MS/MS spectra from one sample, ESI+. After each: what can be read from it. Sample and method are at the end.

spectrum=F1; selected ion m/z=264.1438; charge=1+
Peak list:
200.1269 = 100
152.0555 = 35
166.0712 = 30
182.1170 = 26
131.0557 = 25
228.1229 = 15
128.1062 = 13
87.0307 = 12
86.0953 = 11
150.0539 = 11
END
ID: Likely formula C11H21NO6 ([M+H]+, ion C11H22NO6+). Class: Carboxylic acids and derivatives. Eluted at 0.4 min.
Possible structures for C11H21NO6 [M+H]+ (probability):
CC(C)CC(NCC(=O)C(O)C(O)CO)C(=O)O (0.12)
CC(C)CC(NCC1(O)OCC(O)C1O)C(=O)O (in silico) (0.11)
something else (0.77)
Peak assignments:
86.0953: C5H12N+
128.1062: C7H14NO+
150.0539: C8H8NO2+
152.0555: C4H10NO5+
166.0712: C5H12NO5+ (C6H10O lost)
182.1170: C10H16NO2+ (CH6O4 lost)
200.1269: C10H18NO3+ (CH2O2 + H2O lost)
228.1229: C11H18NO4+ (2 H2O lost)

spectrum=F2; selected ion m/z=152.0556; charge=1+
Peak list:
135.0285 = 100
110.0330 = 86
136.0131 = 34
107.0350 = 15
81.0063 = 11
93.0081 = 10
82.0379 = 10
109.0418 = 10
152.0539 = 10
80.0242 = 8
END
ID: The ion is C5H6N5O+. Class: Imidazopyrimidines. Eluted at 0.4 min.
Peak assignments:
80.0242: C3H2N3+ (C2H4N2O lost)
81.0063: C3HN2O+ (C2H5N3 lost)
82.0379: C3H4N3+ (C2H2N2O lost)
93.0081: C4HN2O+ (CH5N3 lost)
107.0350: C4H3N4+ (CH3NO lost)
110.0330: C4H4N3O+ (CH2N2 lost)
135.0285: C5H3N4O+ (NH3 lost)

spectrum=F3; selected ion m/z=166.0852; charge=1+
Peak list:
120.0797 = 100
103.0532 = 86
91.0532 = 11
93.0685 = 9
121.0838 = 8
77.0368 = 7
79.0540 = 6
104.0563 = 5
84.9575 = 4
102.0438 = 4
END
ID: Best structure, with high confidence: Phenylalanine, NC(Cc1ccccc1)C(=O)O (C9H11NO2, [M+H]+). Class: Carboxylic acids and derivatives. Eluted at 0.5 min.
Possible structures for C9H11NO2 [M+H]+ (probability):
Phenylalanine, NC(Cc1ccccc1)C(=O)O (0.93)
something else (0.07)
Peak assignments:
77.0368: C6H5+ phenyl
79.0540: C6H7+ (piece *c1ccccc1)
91.0532: C7H7+ benzyl/tropylium
93.0685: C7H9+ (piece *Cc1ccccc1)
103.0532: C8H7+ (CH5NO2 lost)
120.0797: C8H10N+ phenylalanine immonium

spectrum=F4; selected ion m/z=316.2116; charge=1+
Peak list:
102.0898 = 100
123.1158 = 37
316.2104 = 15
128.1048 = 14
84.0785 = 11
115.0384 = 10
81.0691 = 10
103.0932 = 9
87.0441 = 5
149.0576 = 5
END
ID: Likely formula C16H29NO5 ([M+H]+, ion C16H30NO5+). Class: Fatty Acyls. Eluted at 2.6 min.
Possible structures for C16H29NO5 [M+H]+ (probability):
COC(=O)CCC(=O)OCCN1C(C)(C)CC(O)CC1(C)C (0.11)
CC1(C)CC(OC(=O)CCCC(=O)O)CC(C)(C)N1CCO (in silico) (0.03)
COC(=O)CCC(=O)OC1CC(C)(C)N(CCO)C(C)(C)C1 (in silico) (0.03)
something else (0.83)
Peak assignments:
81.0691: C6H9+
84.0785: C5H10N+
87.0441: C4H7O2+
102.0898: C5H12NO+
115.0384: C5H7O3+
123.1158: C9H15+
128.1048: C7H14NO+
149.0576: C9H9O2+
316.2104: C16H30NO5+ (precursor)

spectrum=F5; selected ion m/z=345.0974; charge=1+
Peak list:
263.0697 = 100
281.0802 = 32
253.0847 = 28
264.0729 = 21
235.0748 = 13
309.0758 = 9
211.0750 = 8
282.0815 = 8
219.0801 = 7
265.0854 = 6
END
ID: Likely formula C18H16O7 ([M+H]+, ion C18H17O7+). Eluted at 2.9 min.
Peak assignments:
211.0750: C14H11O2+
219.0801: C16H11O+
235.0748: C16H11O2+
253.0847: C16H13O3+ (C2H4O4 lost)
263.0697: C17H11O3+ (CH6O4 lost)
265.0854: C17H13O3+ (CH4O4 lost)
281.0802: C17H13O4+ (CH2O2 + H2O lost)
309.0758: C18H13O5+ (2 H2O lost)

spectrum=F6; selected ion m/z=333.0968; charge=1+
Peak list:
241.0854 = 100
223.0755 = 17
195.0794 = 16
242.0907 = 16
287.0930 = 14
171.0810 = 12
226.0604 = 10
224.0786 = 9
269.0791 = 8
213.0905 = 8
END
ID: Likely formula C17H16O7 ([M+H]+, ion C17H17O7+). Eluted at 3.0 min.
Peak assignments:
171.0810: C12H11O+
195.0794: C14H11O+
213.0905: C14H13O2+
223.0755: C15H11O2+
241.0854: C15H13O3+ (C2H4O4 lost)
269.0791: C16H13O4+ (CH2O2 + H2O lost)
287.0930: C16H15O5+ (CH2O2 lost)

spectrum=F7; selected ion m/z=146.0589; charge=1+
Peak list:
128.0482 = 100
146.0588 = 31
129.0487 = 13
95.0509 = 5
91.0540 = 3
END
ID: The ion is C9H8NO+. Class: Isoquinolines and derivatives. Eluted at 3.0 min.
Peak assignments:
128.0482: C9H6N+ (H2O lost)
146.0588: C9H8NO+ (precursor)

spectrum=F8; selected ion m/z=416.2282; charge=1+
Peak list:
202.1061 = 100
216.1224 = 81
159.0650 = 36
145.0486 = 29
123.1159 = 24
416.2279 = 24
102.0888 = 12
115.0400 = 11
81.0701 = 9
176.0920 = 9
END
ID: Likely formula C20H33NO8 ([M+H]+, ion C20H34NO8+). Eluted at 3.0 min.
Possible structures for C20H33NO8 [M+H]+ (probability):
COC(=O)CCC(=O)OC1CC(C)(C)N(CCOC(=O)CCC(=O)O)C(C)(C)C1 (in silico) (0.21)
something else (0.79)
Peak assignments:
81.0701: C6H9+
115.0400: C5H7O3+
123.1159: C9H15+
145.0486: C6H9O4+
159.0650: C7H11O4+
176.0920: C7H14NO4+
202.1061: C9H16NO4+
216.1224: C10H18NO4+
416.2279: C20H34NO8+ (precursor)

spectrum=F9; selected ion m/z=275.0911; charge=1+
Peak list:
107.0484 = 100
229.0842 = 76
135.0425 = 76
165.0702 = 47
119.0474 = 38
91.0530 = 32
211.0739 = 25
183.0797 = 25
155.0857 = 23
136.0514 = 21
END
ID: Likely formula C15H14O5 ([M+H]+, ion C15H15O5+). Class: Stilbenes. Eluted at 3.3 min.
Possible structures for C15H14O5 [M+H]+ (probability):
O=C(O)C(Cc1ccc(O)cc1)c1cc(O)cc(O)c1 (in silico) (0.06)
3-(2,4-dihydroxyphenyl)-2-(4-hydroxyphenyl)propanoic acid, O=C(O)C(Cc1ccc(O)cc1O)c1ccc(O)cc1 (0.03)
O=C(O)C(Cc1cccc(O)c1)c1cc(O)cc(O)c1 (in silico) (0.03)
something else (0.88)
Peak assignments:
91.0530: C7H7+
107.0484: C7H7O+
119.0474: C8H7O+
135.0425: C8H7O2+
155.0857: C12H11+
165.0702: C13H9+
183.0797: C13H11O+ (C2H4O4 lost)
211.0739: C14H11O2+ (CH2O2 + H2O lost)
229.0842: C14H13O3+ (CH2O2 lost)

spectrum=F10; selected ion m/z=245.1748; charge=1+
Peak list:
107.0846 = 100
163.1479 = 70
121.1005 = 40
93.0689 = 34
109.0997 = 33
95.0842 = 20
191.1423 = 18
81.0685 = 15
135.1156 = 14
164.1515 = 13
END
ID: Likely formula C13H24O4 ([M+H]+, ion C13H25O4+). Class: Prenol lipids. Eluted at 3.4 min.
Peak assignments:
81.0685: C6H9+
93.0689: C7H9+
95.0842: C7H11+
107.0846: C8H11+
109.0997: C8H13+
121.1005: C9H13+
135.1156: C10H15+
163.1479: C12H19+ (CH6O4 lost)
191.1423: C13H19O+ (3 H2O lost)

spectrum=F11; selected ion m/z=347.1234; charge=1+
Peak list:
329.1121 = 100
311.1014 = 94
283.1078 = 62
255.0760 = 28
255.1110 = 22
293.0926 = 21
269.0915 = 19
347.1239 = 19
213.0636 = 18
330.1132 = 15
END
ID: Likely formula C17H18N2O6 ([M+H]+, ion C17H19N2O6+). Eluted at 3.5 min.
Peak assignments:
213.0636: C12H9N2O2+
255.0760: C14H11N2O3+ (C3H8O3 lost)
255.1110: C15H15N2O2+ (C2H4O4 lost)
269.0915: C15H13N2O3+ (C2H6O3 lost)
283.1078: C16H15N2O3+ (CH2O2 + H2O lost)
293.0926: C17H13N2O3+ (3 H2O lost)
311.1014: C17H15N2O4+ (2 H2O lost)
329.1121: C17H17N2O5+ (H2O lost)
347.1239: C17H19N2O6+ (precursor)

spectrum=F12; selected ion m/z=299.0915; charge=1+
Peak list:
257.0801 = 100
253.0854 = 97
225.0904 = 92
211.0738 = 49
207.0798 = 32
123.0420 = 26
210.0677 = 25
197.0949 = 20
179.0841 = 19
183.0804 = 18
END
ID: The ion is C17H15O5+. Eluted at 3.5 min.
Peak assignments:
123.0420: C7H7O2+
179.0841: C14H11+
183.0804: C13H11O+
197.0949: C14H13O+
207.0798: C15H11O+ (C2H4O4 lost)
211.0738: C14H11O2+ (C3H4O3 lost)
225.0904: C15H13O2+ (C2H2O3 lost)
253.0854: C16H13O3+ (CH2O2 lost)
257.0801: C15H13O4+ (C2H2O lost)

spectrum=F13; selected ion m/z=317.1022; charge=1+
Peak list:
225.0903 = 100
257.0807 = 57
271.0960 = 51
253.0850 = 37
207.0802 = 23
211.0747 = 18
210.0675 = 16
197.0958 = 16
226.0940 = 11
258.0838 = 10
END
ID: Likely formula C17H16O6 ([M+H]+, ion C17H17O6+). Eluted at 3.5 min.
Possible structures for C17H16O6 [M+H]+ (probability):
O=C(O)Cc1cc(Cc2ccc(O)c(CC(=O)O)c2)ccc1O (0.08)
O=C(O)CCc1ccc(O)c(-c2cc(CC(=O)O)ccc2O)c1 (in silico) (0.03)
something else (0.89)
Peak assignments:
197.0958: C14H13O+
207.0802: C15H11O+
211.0747: C14H11O2+
225.0903: C15H13O2+ (C2H4O4 lost)
253.0850: C16H13O3+ (CH2O2 + H2O lost)
257.0807: C15H13O4+ (C2H4O2 lost)
271.0960: C16H15O4+ (CH2O2 lost)

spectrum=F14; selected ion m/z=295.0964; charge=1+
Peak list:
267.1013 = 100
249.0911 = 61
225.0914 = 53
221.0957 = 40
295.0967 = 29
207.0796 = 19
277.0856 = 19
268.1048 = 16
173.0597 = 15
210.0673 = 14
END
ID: The ion is C18H15O4+. Eluted at 3.7 min.
Peak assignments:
173.0597: C11H9O2+
207.0796: C15H11O+ (C3H4O3 lost)
221.0957: C16H13O+ (C2H2O3 lost)
225.0914: C15H13O2+ (C3H2O2 lost)
249.0911: C17H13O2+ (CH2O2 lost)
267.1013: C17H15O3+ (CO lost)
277.0856: C18H13O3+ (H2O lost)
295.0967: C18H15O4+ (precursor)

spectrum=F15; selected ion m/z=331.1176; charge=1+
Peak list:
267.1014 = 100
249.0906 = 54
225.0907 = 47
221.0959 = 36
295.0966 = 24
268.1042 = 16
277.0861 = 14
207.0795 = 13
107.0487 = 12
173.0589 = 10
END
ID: Likely formula C18H18O6 ([M+H]+, ion C18H19O6+). Eluted at 3.7 min.
Peak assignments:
107.0487: C7H7O+
173.0589: C11H9O2+
207.0795: C15H11O+
221.0959: C16H13O+
225.0907: C15H13O2+
249.0906: C17H13O2+ (CH6O4 lost)
267.1014: C17H15O3+ (CH2O2 + H2O lost)
277.0861: C18H13O3+ (3 H2O lost)
295.0966: C18H15O4+ (2 H2O lost)

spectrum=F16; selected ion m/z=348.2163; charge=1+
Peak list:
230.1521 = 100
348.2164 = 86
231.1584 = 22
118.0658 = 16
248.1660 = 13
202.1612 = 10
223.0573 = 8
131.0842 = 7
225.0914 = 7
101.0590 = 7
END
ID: The ion is C20H30NO4+. Eluted at 3.8 min.
Peak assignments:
101.0590: C5H9O2+
118.0658: C8H8N+
131.0842: C10H11+
230.1521: C15H20NO+
248.1660: C15H22NO2+
348.2164: C20H30NO4+ (precursor)

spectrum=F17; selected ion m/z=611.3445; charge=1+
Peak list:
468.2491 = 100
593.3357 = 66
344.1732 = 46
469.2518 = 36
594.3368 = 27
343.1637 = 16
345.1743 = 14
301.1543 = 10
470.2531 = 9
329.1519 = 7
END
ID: Likely formula C33H46N4O7 ([M+H]+, ion C33H47N4O7+). Class: Tetrapyrroles and derivatives. Eluted at 4.0 min.
Possible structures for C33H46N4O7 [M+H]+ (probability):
CCC1C(C=C2NC(Cc3[nH]c(CC4NC(=O)C(C(C)O)=C4C)c(C)c3CCC(=O)O)=C(CCC(=O)O)C2C)NC(=O)C1C (0.06)
CC=C1C(O)NC(Cc2[nH]c(C=c3[nH]c(=C(O)C4NC(=O)C(C)C4CC)c(C)c3CCC(=O)O)c(CCC(=O)O)c2C)C1C (0.06)
something else (0.88)
Peak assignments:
344.1732: C22H22N3O+
593.3357: C33H45N4O6+ (H2O lost)

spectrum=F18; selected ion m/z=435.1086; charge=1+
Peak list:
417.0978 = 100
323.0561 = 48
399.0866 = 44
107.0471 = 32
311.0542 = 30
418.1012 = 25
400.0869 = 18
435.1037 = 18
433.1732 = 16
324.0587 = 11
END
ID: Likely formula C24H18O8 ([M+H]+, ion C24H19O8+). Eluted at 4.1 min.
Peak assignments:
107.0471: C7H7O+
311.0542: C17H11O6+
323.0561: C18H11O6+
399.0866: C24H15O6+ (2 H2O lost)
417.0978: C24H17O7+ (H2O lost)
435.1037: C24H19O8+ (precursor)

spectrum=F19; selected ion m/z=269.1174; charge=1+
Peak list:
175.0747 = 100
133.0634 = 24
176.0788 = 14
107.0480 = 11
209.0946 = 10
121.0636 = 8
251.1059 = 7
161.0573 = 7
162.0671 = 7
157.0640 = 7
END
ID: The ion is C17H17O3+. Eluted at 4.4 min.
Possible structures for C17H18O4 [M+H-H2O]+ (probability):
Diphenolic acid, CC(CCC(=O)O)(c1ccc(O)cc1)c1ccc(O)cc1 (0.30)
something else (0.70)
Peak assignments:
107.0480: C7H7O+
121.0636: C8H9O+
133.0634: C9H9O+
157.0640: C11H9O+
161.0573: C10H9O2+
175.0747: C11H11O2+ (C6H6O lost)
209.0946: C15H13O+ (C2H4O2 lost)
251.1059: C17H15O2+ (H2O lost)

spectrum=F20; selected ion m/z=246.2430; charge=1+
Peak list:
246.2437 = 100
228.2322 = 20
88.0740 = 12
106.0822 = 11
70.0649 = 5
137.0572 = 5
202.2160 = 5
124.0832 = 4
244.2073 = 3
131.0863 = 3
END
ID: The ion is C14H32NO2+. Eluted at 4.6 min.
Possible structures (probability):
2-[decyl(2-hydroxyethyl)amino]ethanol, CCCCCCCCCCN(CCO)CCO as [M+H]+ (0.45)
Myristic acid, CCCCCCCCCCCCCC(=O)O as [M+NH4]+ (0.07)
something else (0.48)
Peak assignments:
70.0649: C4H8N+
88.0740: C4H10NO+
202.2160: C12H28NO+ (C2H4O lost)
228.2322: C14H30NO+ (H2O lost)
246.2437: C14H32NO2+ (precursor)

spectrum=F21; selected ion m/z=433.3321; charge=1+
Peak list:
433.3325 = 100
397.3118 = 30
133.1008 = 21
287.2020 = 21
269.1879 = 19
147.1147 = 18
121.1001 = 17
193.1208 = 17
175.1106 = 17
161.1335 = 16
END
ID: The ion is C27H45O4+. Class: Steroids and steroid derivatives. Eluted at 4.8 min.
Peak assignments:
121.1001: C9H13+
133.1008: C10H13+
147.1147: C11H15+
161.1335: C12H17+
175.1106: C12H15O+
193.1208: C12H17O2+
287.2020: C19H27O2+
397.3118: C27H41O2+ (2 H2O lost)
433.3325: C27H45O4+ (precursor)

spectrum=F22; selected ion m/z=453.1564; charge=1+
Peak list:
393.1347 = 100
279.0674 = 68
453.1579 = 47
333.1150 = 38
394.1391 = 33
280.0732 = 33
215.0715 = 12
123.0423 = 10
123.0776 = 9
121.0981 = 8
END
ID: The ion is C25H25O8+. Eluted at 5.2 min.
Peak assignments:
123.0423: C7H7O2+
215.0715: C13H11O3+
393.1347: C23H21O6+ (C2H4O2 lost)

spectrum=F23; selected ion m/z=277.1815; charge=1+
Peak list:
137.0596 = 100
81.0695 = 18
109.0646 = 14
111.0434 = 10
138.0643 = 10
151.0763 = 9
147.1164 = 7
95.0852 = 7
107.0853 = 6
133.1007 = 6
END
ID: The ion is C17H25O3+. Eluted at 6.0 min.
Peak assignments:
81.0695: C6H9+
95.0852: C7H11+
107.0853: C8H11+
109.0646: C7H9O+
111.0434: C6H7O2+
133.1007: C10H13+
137.0596: C8H9O2+
147.1164: C11H15+
151.0763: C9H11O2+

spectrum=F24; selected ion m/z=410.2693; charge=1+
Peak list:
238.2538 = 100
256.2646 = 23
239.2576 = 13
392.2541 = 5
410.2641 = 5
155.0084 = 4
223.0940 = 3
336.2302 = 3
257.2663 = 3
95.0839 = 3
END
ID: Lipid LPE O-14:1 (C19H40NO6P, [M+H]+); chains and positions are not fixed. Eluted at 6.0 min.
Peak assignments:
155.0084: C3H8O5P+
238.2538: C16H32N+
256.2646: C16H34NO+
392.2541: C19H39NO5P+ (H2O lost)
410.2641: C19H41NO6P+ (precursor)

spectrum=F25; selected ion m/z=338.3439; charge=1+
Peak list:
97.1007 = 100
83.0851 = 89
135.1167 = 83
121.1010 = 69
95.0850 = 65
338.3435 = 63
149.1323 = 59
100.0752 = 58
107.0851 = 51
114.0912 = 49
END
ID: The ion is C22H44NO+. Class: Fatty Acyls. May be an in-source fragment. Eluted at 9.1 min.
Peak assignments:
83.0851: C6H11+
95.0850: C7H11+
97.1007: C7H13+
100.0752: C5H10NO+
107.0851: C8H11+
114.0912: C6H12NO+
121.1010: C9H13+
135.1167: C10H15+
149.1323: C11H17+
338.3435: C22H44NO+ (precursor)

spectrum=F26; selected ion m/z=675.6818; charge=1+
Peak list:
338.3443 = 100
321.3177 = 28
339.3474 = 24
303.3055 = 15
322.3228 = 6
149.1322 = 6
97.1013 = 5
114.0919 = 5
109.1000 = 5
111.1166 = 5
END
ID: The ion is C44H87N2O2+. Eluted at 9.1 min.
Peak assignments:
97.1013: C7H13+
109.1000: C8H13+
111.1166: C8H15+
114.0919: C6H12NO+
149.1322: C11H17+
303.3055: C22H39+
338.3443: C22H44NO+

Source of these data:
Organism: Ceratotherium simum simum
Instrument: maXis
Preparation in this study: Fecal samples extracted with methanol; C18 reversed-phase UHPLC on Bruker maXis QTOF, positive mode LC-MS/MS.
Material: feces
Method: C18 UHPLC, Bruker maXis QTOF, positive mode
Extract: methanol
Study: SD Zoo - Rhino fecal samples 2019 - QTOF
